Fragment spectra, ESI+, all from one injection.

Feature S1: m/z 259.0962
106.0322 3
161.0586 3 C10H9O2+ (loss of C5H6O2)
171.0918 3
177.1245 5
182.0694 3
189.0534 11 C11H9O3+ (loss of C4H6O)
201.0562 10
203.0297 6
205.0505 9
213.0561 7
216.9222 5
217.0491 13 C12H9O4+ (loss of C3H6)
227.0702 8 C14H11O3+ (loss of CH4O)
229.0494 46 C13H9O4+ (loss of C2H6)
230.0569 5
231.0663 3
234.9494 4
236.9454 3
241.0874 4
244.0753 6
252.9478 5
259.0967 100 C15H15O4+ (precursor)
Composition C15H15O4+; not identified further. Estimated probability 1.00. RT = 4.6 min.
Chance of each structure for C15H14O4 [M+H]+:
  Xanthoxyletin, COc1c2c(cc3oc(=O)ccc13)OC(C)(C)C=C2, p=7%
  5-Methoxyseselin, COc1cc2c(c3oc(=O)ccc13)C=CC(C)(C)O2, p=6%
  Alloxanthoxyletin, COc1cc2oc(=O)ccc2c2c1C=CC(C)(C)O2, p=5%
  something else, p=82%

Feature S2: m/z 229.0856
119.0482 1
131.0482 3 C9H7O+ (loss of C5H6O2)
145.0641 1
147.0440 3 C9H7O2+ (loss of C5H6O)
155.0868 1
159.0446 6 C10H7O2+ (loss of C4H6O)
160.0464 1
172.0481 1
173.0599 2 C11H9O2+ (loss of C3H4O)
173.0959 1 C12H13O+ (loss of C2O2)
175.0387 23 C10H7O3+ (loss of C4H6)
176.0425 2
187.0379 8 C11H7O3+ (loss of C3H6)
187.0747 2 C12H11O2+ (loss of C2H2O)
188.0447 1
189.0542 1 C11H9O3+ (loss of C3H4)
201.0539 2 C12H9O3+ (loss of C2H4)
201.0911 1
211.0750 1 C14H11O2+ (loss of H2O)
213.0534 1 C13H9O3+ (loss of CH4)
214.0593 1
229.0854 100 C14H13O3+ (precursor)
Composition C14H13O3+; not identified further. Estimated probability 1.00. RT = 4.7 min

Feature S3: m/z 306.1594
116.0474 4
130.0627 8
132.0798 2
134.0593 100 C8H8NO+
135.0625 5
144.0443 4
146.0588 2
148.0784 3
171.0898 6 C11H11N2+
175.0861 4 C10H11N2O+
177.1026 2
189.0987 6
247.1226 8 C17H15N2+ (loss of C2H5NO)
260.0952 4
275.1176 25 C18H15N2O+ (loss of CH5N)
282.0853 2
288.1499 5 C19H18N3+ (loss of H2O)
304.1295 3
306.1595 72 C19H20N3O+ (precursor)
Composition C19H20N3O+; not identified further. Estimated probability 1.00. RT = 4.8 min

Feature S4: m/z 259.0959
162.0640 4
163.0367 3 C9H7O3+ (loss of C6H8O)
168.0598 2
171.0801 4 C12H11O+ (loss of C3H4O3)
180.0367 3
189.0540 7 C11H9O3+ (loss of C4H6O)
198.9301 3
199.0605 2
201.0536 5 C12H9O3+ (loss of C3H6O)
203.0660 4
205.0444 4
213.0495 4
217.0537 4
220.7567 3
227.0692 15 C14H11O3+ (loss of CH4O)
229.0484 22 C13H9O4+ (loss of C2H6)
230.0531 4
234.9442 3
244.0734 5
252.9455 5
253.9486 3
259.0962 100 C15H15O4+ (precursor)
Composition C15H15O4+; not identified further. Estimated probability 0.99. RT = 4.8 min.
Chance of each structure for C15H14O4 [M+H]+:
  5-Methoxyseselin, COc1cc2c(c3oc(=O)ccc13)C=CC(C)(C)O2, p=10%
  Xanthoxyletin, COc1c2c(cc3oc(=O)ccc13)OC(C)(C)C=C2, p=7%
  5-methoxy-2,2-dimethylpyrano[3,2-h]chromen-9-one, COc1cc2ccc(=O)oc2c2c1C=CC(C)(C)O2, p=6%
  4-methoxy-8,8-dimethylpyrano[2,3-f]chromen-2-one, COc1cc(=O)oc2c3c(ccc12)OC(C)(C)C=C3, p=6%
  6-methoxy-8,8-dimethyl-2H,8H-pyrano[3,2-g]chromen-2-one, COC1=CC(C)(C)Oc2cc3oc(=O)ccc3cc21, p=4%
  something else, p=67%

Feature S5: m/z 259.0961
161.0558 4
163.0384 3 C9H7O3+ (loss of C6H8O)
177.0578 3
189.0552 9 C11H9O3+ (loss of C4H6O)
189.1996 3
201.0531 8 C12H9O3+ (loss of C3H6O)
202.0228 7
203.0297 5
205.0479 12 C11H9O4+ (loss of C4H6)
215.0255 4
217.0479 13 C12H9O4+ (loss of C3H6)
217.0877 5
227.0701 11 C14H11O3+ (loss of CH4O)
228.9893 4
229.0479 25 C13H9O4+ (loss of C2H6)
230.9375 6
231.0589 3
236.9487 5
244.0738 5
252.9443 8
254.9556 5
259.0966 100 C15H15O4+ (precursor)
Composition C15H15O4+; not identified further. Estimated probability 0.99. RT = 4.8 min

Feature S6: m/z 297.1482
121.1013 6 C9H13+
123.1168 9 C9H15+
147.0457 13
171.0429 8 C11H7O2+
171.0808 6 C12H11O+
175.0387 100 C10H7O3+
176.0463 14
189.0610 9
193.0862 5 C11H13O3+
213.0592 7
215.0718 10
218.0928 6
241.0926 7
255.1027 8
260.1014 5
269.0988 5
273.0848 8
282.0922 57
291.0972 10
294.1052 12
295.1317 22
297.1479 55 C19H21O3+ (precursor)
Composition C19H21O3+; not identified further. Estimated probability 0.94. RT = 4.8 min

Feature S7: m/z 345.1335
164.0036 3
203.0681 4 C12H11O3+
206.0742 4
231.0279 13 C12H7O5+
231.0678 4
242.0670 3
245.0776 4 C14H13O4+
257.0793 5 C15H13O4+ (loss of C4H8O2)
269.0832 5
271.0581 3 C15H11O5+ (loss of C4H10O)
273.0753 9 C15H13O5+ (loss of C4H8O)
285.1102 36 C17H17O4+ (loss of C2H4O2)
286.1171 7
289.0728 4
295.8779 3
299.1233 4
309.1053 4
325.0721 3
327.1226 13 C19H19O5+ (loss of H2O)
328.1240 5
343.1279 5
345.1333 100 C19H21O6+ (precursor)
Composition C19H21O6+; not identified further. Estimated probability 0.93. RT = 5.1 min

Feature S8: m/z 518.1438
202.0499 3
203.0703 3
230.0448 7 C12H8NO4+
231.0499 4
258.0441 4
259.0465 7
273.0618 28
274.0707 100 C14H12NO5+
275.0720 16
276.0729 4
290.1555 3
500.1371 2
502.1562 2
507.4937 2
515.2259 6
516.1287 2
516.2316 3
518.1447 37 C28H24NO9+ (precursor)
Ion C28H24NO9+, likely [M+H]+ of C28H23NO9; structure open. Estimated probability 0.94. RT = 5.1 min.
Chance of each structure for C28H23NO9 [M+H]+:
  COc1cc(O)c2c(=O)c3ccc(O)c(OC4c5c(ccc6ccc(=O)oc56)OC(C)(C)C4O)c3[nH]c2c1, p=25%
  Cn1c2cc(O)cc(O)c2c(=O)c2ccc(O)c(OC3c4c(ccc5ccc(=O)oc45)OC(C)(C)C3O)c21 (in silico), p=3%
  something else, p=72%

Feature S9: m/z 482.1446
201.0422 3
229.0715 3
244.0608 58 C13H10NO4+
245.0653 8
270.0805 3
272.0120 2
272.0557 100 C14H10NO5+
273.0594 20
274.0680 7 C14H12NO5+
286.0686 2
452.1409 3
464.1328 7 C25H22NO8+ (loss of H2O)
465.1311 3
482.1444 73 C25H24NO9+ (precursor)
Ion C25H24NO9+, likely [M+H]+ of C25H23NO9; structure open. Class: Benzodioxanes. Estimated probability 0.95. RT = 5.2 min

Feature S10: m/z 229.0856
129.0683 2 C10H9+
145.0648 1 C10H9O+ (loss of C4H4O2)
147.0411 2
155.0809 2
158.0706 3
159.0425 2 C10H7O2+ (loss of C4H6O)
175.0386 12 C10H7O3+ (loss of C4H6)
183.0803 2 C13H11O+ (loss of CH2O2)
185.0538 2
186.0670 3
187.0368 3 C11H7O3+ (loss of C3H6)
187.0783 2
188.0836 2
199.0456 2
200.0451 4
200.2059 1
201.0552 3 C12H9O3+ (loss of C2H4)
201.0920 2
211.0748 3 C14H11O2+ (loss of H2O)
213.0540 10 C13H9O3+ (loss of CH4)
214.0641 5
229.0846 100 C14H13O3+ (precursor)
Ion C14H13O3+, likely [M+H]+ of C14H12O3; structure open. Estimated probability 0.93. RT = 5.3 min.
Chance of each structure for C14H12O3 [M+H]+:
  Seselin, CC1(C)C=Cc2c(ccc3ccc(=O)oc23)O1, p=18%
  Xanthyletin, CC1(C)C=Cc2cc3ccc(=O)oc3cc2O1, p=11%
  something else, p=71%

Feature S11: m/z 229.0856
131.0479 2 C9H7O+ (loss of C5H6O2)
147.0450 3
153.0717 2
158.0725 3
159.0422 5 C10H7O2+ (loss of C4H6O)
163.9371 2
171.0395 1
175.0383 21 C10H7O3+ (loss of C4H6)
176.0280 1
184.0933 2
186.0614 1
189.0534 11 C11H9O3+ (loss of C3H4)
197.0571 1 C13H9O2+ (loss of CH4O)
200.0477 2
201.0317 2
201.0863 2
208.0614 3
211.0784 2
213.0525 8 C13H9O3+ (loss of CH4)
213.0929 4
214.0583 4
229.0865 100 C14H13O3+ (precursor)
Composition C14H13O3+; not identified further. Estimated probability 1.00. RT = 5.3 min.
Chance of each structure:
  angenomalin, C=C(C)C1Cc2c(ccc3ccc(=O)oc23)O1 as [M+H]+, p=11%
  Marmesin, CC(C)(O)C1Cc2cc3ccc(=O)oc3cc2O1 as [M+H-H2O]+, p=7%
  2-prop-1-en-2-yl-2,3-dihydrofuro[2,3-g]chromen-6-one, C=C(C)C1Cc2cc3oc(=O)ccc3cc2O1 as [M+H]+, p=3%
  something else, p=79%

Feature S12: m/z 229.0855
147.0467 2
155.0839 4 C12H11+ (loss of C2H2O3)
158.0685 2
159.0430 5 C10H7O2+ (loss of C4H6O)
166.0771 3
167.0312 2
170.0685 2
171.0438 4 C11H7O2+ (loss of C3H6O)
172.9212 2
175.0387 25 C10H7O3+ (loss of C4H6)
185.0573 3 C12H9O2+ (loss of C2H4O)
187.0385 3 C11H7O3+ (loss of C3H6)
188.0773 2
189.0531 11 C11H9O3+ (loss of C3H4)
201.0590 2
201.0884 4 C13H13O2+ (loss of CO)
205.0543 2
205.9651 2
211.0780 2
213.0537 13 C13H9O3+ (loss of CH4)
214.0586 7
229.0850 100 C14H13O3+ (precursor)
Composition C14H13O3+; not identified further. Estimated probability 1.00. RT = 5.3 min

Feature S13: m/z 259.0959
176.0441 4
177.0547 9 C10H9O3+ (loss of C5H6O)
188.9889 3
189.0563 7
190.0841 2
202.0266 3
203.0654 2
205.0483 14 C11H9O4+ (loss of C4H6)
217.0486 10 C12H9O4+ (loss of C3H6)
217.0890 4
219.0516 4
227.0710 12 C14H11O3+ (loss of CH4O)
228.0747 3
229.0500 26 C13H9O4+ (loss of C2H6)
229.0866 3 C14H13O3+ (loss of CH2O)
230.0558 4
234.9475 4
236.9466 4
244.0850 3
248.0560 3
252.9496 6
259.0950 100 C15H15O4+ (precursor)
Composition C15H15O4+; not identified further. Estimated probability 0.98. RT = 5.4 min

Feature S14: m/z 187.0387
115.0533 3 C9H7+ (loss of C2O3)
116.0600 1
121.0649 1
129.0695 1
131.0488 26 C9H7O+ (loss of C2O2)
132.0519 1
143.0469 3
159.0437 7 C10H7O2+ (loss of CO)
160.0451 1
171.0591 1
185.0655 1
187.0378 100 C11H7O3+ (precursor)
Ion C11H7O3+, likely [M+H]+ of C11H6O3; structure open. Estimated probability 0.95. RT = 5.5 min

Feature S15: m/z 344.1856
134.0596 3
160.0747 2
172.0767 3
176.0685 2
188.0701 18 C11H10NO2+
189.0543 15 C11H9O3+
200.0716 7
214.1250 2
224.1041 5 C15H14NO+
226.0833 2
227.0955 3
241.0824 5
242.1171 100 C15H16NO2+
243.1193 12
259.0951 14 C15H15O4+ (loss of C5H11N)
260.1280 15 C15H18NO3+ (loss of C5H8O)
286.0711 9
342.1297 3
344.1847 63 C20H26NO4+ (precursor)
Composition C20H26NO4+; not identified further. Estimated probability 1.00. RT = 5.5 min

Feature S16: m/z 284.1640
167.0735 4
168.0809 8 C12H10N+
169.0866 3
180.0798 20 C13H10N+
181.0876 61
182.0944 16 C13H12N+
183.1028 5
184.1117 6 C13H14N+
194.0965 7 C14H12N+ (loss of C4H10O2)
195.1008 3
196.1113 53 C14H14N+ (loss of C4H8O2)
197.1178 4
210.1258 4
222.1280 3
224.1060 19 C15H14NO+ (loss of C3H8O)
236.1442 4
238.1597 26 C17H20N+ (loss of CH2O2)
239.1597 4
248.1440 3
266.1535 100 C18H20NO+ (loss of H2O)
267.1574 19
284.1646 27 C18H22NO2+ (precursor)
Ion C18H22NO2+, likely [M+H]+ of C18H21NO2; structure open. Estimated probability 0.90. RT = 5.7 min

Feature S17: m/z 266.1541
105.8825 5
167.0747 7
168.0815 11
180.0831 12
181.0868 78
182.0961 20 C13H12N+ (loss of C5H8O)
183.1068 8
194.0954 7 C14H12N+ (loss of C4H8O)
196.0806 5
196.1109 62 C14H14N+ (loss of C4H6O)
197.1161 10
208.1103 10 C15H14N+ (loss of C3H6O)
209.1216 6
210.0757 5
218.0963 11 C16H12N+ (loss of C2H8O)
220.1071 7
223.1352 16
224.1048 30 C15H14NO+ (loss of C3H6)
236.1138 5
238.1552 35
248.1281 7
266.1532 100 C18H20NO+ (precursor)
Composition C18H20NO+; not identified further. Estimated probability 1.00. RT = 5.8 min

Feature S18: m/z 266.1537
103.0533 2
105.0699 8 C8H9+
106.0734 2
131.0487 66 C9H7O+
132.0531 1
136.1110 3 C9H14N+
162.0915 6 C10H12NO+
196.1105 2
243.1438 1
266.1537 100 C18H20NO+ (precursor)
Composition C18H20NO+; not identified further. Estimated probability 1.00. RT = 5.9 min

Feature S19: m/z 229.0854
129.0679 1 C10H9+
131.0492 3 C9H7O+ (loss of C5H6O2)
147.0427 2 C9H7O2+ (loss of C5H6O)
155.0857 1 C12H11+ (loss of C2H2O3)
158.0713 1
159.0434 3 C10H7O2+ (loss of C4H6O)
163.0371 1 C9H7O3+ (loss of C5H6)
172.0495 1
173.0598 1 C11H9O2+ (loss of C3H4O)
175.0384 16 C10H7O3+ (loss of C4H6)
176.0416 1
185.0610 1
187.0386 7 C11H7O3+ (loss of C3H6)
187.0746 2 C12H11O2+ (loss of C2H2O)
189.0565 1
201.0538 3 C12H9O3+ (loss of C2H4)
201.0893 1 C13H13O2+ (loss of CO)
211.0720 1
213.0515 2
214.0609 2
229.0854 100 C14H13O3+ (precursor)
Ion C14H13O3+, likely [M+H]+ of C14H12O3; structure open. Estimated probability 0.97. RT = 5.9 min.
Chance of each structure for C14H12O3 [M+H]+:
  Seselin, CC1(C)C=Cc2c(ccc3ccc(=O)oc23)O1, p=19%
  Xanthyletin, CC1(C)C=Cc2cc3ccc(=O)oc3cc2O1, p=11%
  something else, p=70%

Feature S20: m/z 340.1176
236.0766 1
238.0540 1
264.0641 3 C16H10NO3+ (loss of C3H8O2)
281.0677 2
282.0774 3
284.0567 4
291.0746 1
296.0810 1
297.1169 1
307.0910 1
308.0513 1
308.0910 4 C18H14NO4+ (loss of CH4O)
309.0971 1
310.0715 31 C17H12NO5+ (loss of C2H6)
311.0760 5
312.0732 1
322.1108 2
324.0869 1
325.0944 8
327.0968 1
338.1131 1
340.1170 100
Ion C19H18NO5+, likely [M+H]+ of C19H17NO5; structure open. Class: Quinolines and derivatives. Estimated probability 0.95. RT = 5.9 min.
Chance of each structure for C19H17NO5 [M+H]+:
  COc1c(O)ccc2c(=O)c3c(O)cc4c(c3[nH]c12)C=CC(C)(C)O4, p=20%
  Citracridone III, Cn1c2c(O)c(O)ccc2c(=O)c2c(O)cc3c(c21)C=CC(C)(C)O3, p=5%
  something else, p=75%

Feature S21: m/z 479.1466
229.0852 6 C14H13O3+
249.1826 5
251.0679 100
252.0724 10
257.0647 4
266.0748 5
269.0791 33
270.0784 4
275.0723 7
292.0942 3
303.0472 2
319.0466 3
347.1316 2
371.1031 10
372.1364 2
380.1168 3
477.1495 2
479.1451 15 C28H24NaO6+ (precursor)
Composition C28H24NaO6+; not identified further. Class: Coumarins and derivatives. Estimated probability 0.99. RT = 5.9 min

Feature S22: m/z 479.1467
175.0382 5 C10H7O3+
229.0838 11
249.1824 6
251.0267 2
251.0685 100
252.0762 14
254.0871 2
259.0697 3
267.0719 2
269.0759 46 C14H14NaO4+
270.0829 4
275.0816 3
285.0424 3
303.0465 4
321.0696 4
329.0403 3
371.1057 13
380.1091 4
455.0984 3
477.1651 3
477.1919 3
479.1468 21 C28H24NaO6+ (precursor)
Composition C28H24NaO6+; not identified further. Estimated probability 0.99. RT = 6.0 min

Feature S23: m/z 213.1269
121.0630 11 C8H9O+ (loss of C7H8)
128.0605 7
129.0678 9 C10H9+ (loss of C5H8O)
145.0649 7 C10H9O+ (loss of C5H8)
155.0826 4
157.0619 5
158.0723 7
159.0771 7
165.0686 5 C13H9+ (loss of C2H8O)
166.0776 7
167.0860 11 C13H11+ (loss of C2H6O)
169.0690 4
170.0710 6
171.0806 27 C12H11O+ (loss of C3H6)
172.0874 10
181.1003 6 C14H13+ (loss of CH4O)
183.0809 14 C13H11O+ (loss of C2H6)
183.1142 4
184.0851 6
185.0941 10 C13H13O+ (loss of C2H4)
198.1024 26
213.1272 100 C15H17O+ (precursor)
Composition C15H17O+; not identified further. Estimated probability 1.00. RT = 6.0 min

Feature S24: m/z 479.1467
171.0774 3
213.1262 7 C15H17O+
214.1324 3
229.0908 4
251.0672 100
252.0711 14
257.0576 2
266.0756 8
269.0779 40
270.0831 4
292.0868 2
303.0543 4
321.0598 4
362.1031 2
371.1078 10 C27H15O2+
383.1176 3
479.1445 20 C28H24NaO6+ (precursor)
Composition C28H24NaO6+; not identified further. Estimated probability 0.99. RT = 6.0 min

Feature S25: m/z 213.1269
128.0624 4
129.0699 4 C10H9+ (loss of C5H8O)
145.0635 7 C10H9O+ (loss of C5H8)
155.0848 4 C12H11+ (loss of C3H6O)
157.0636 4 C11H9O+ (loss of C4H8)
158.0731 4
159.0795 4 C11H11O+ (loss of C4H6)
165.0714 3
166.0742 2
167.0848 5 C13H11+ (loss of C2H6O)
170.0708 2
171.0801 14 C12H11O+ (loss of C3H6)
172.0857 8
181.1004 5 C14H13+ (loss of CH4O)
182.1087 4
183.0802 9 C13H11O+ (loss of C2H6)
184.0881 4
185.0961 8 C13H13O+ (loss of C2H4)
197.0938 2 C14H13O+ (loss of CH4)
198.1025 16
199.1055 2
213.1270 100 C15H17O+ (precursor)
Composition C15H17O+; not identified further. Estimated probability 1.00. RT = 6.0 min

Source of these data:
Species: Citrus sinensis
Mass spectrometer: maXis 4G
Preparation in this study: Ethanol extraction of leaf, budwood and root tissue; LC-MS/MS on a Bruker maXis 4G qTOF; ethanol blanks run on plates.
Sample metadata: genotype: rootstock 897 (Cleo x Flying Dragon Trifoliate); strain: Ruby Red scion; disease rating: 2.5; setting: orchard grove; material: Roots; extract: ethanol
Data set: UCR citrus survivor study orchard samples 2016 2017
